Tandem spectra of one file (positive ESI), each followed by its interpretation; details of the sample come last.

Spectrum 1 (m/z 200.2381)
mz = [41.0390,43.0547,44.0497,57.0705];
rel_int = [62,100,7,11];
assignment = ["C3H5+","C3H7+","C2H6N+","C4H9+"]
-> Composition C13H30N+; not identified further. Likely class: Organonitrogen compounds. RT = 8.5 min

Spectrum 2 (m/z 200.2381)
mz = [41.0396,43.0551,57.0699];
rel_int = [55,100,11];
assignment = ["C3H5+","C3H7+","C4H9+"]
-> Composition C13H30N+; not identified further. Likely class: Organonitrogen compounds. RT = 8.1 min

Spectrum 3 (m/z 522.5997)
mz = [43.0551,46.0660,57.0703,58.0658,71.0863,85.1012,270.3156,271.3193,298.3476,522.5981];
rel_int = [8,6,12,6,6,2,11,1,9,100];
assignment = ["C3H7+","C2H8N+","C4H9+","C3H8N+","C5H11+","C6H13+","C18H40N+","","C20H44N+","precursor"]
-> Composition C36H76N+; not identified further. RT = 8.3 min

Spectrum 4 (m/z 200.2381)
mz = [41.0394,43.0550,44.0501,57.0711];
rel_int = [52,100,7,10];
assignment = ["C3H5+","C3H7+","C2H6N+",""]
-> Composition C13H30N+; not identified further. Likely class: Organonitrogen compounds. RT = 7.8 min

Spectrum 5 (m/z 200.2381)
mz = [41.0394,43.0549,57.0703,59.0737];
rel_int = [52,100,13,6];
assignment = ["C3H5+","C3H7+","C4H9+",""]
-> Composition C13H30N+; not identified further. Likely class: Organonitrogen compounds. RT = 8.3 min

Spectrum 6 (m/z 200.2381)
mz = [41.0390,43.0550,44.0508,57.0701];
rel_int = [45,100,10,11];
assignment = ["C3H5+","C3H7+","","C4H9+"]
-> Composition C13H30N+; not identified further. Likely class: Organonitrogen compounds. RT = 8.1 min

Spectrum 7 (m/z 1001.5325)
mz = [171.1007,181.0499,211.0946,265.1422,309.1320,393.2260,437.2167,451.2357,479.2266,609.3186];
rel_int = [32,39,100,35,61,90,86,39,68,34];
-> No annotation. RT = 8.4 min

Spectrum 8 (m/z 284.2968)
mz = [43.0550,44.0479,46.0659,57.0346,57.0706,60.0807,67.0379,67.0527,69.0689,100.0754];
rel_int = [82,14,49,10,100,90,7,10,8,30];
assignment = ["C3H7+","","C2H8N+","","C4H9+","C3H10N+","","","","C5H10NO+"]
-> Composition C18H38NO+; not identified further. RT = 8.1 min

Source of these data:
Sample metadata: run type: pooled QC; method: positive ESI, C18, iterative data-dependent MS/MS, collision energy 40 eV
Data set: Apple Fruit Methanolic Extraction of Metabolites - Data Dependent LC-MSMS
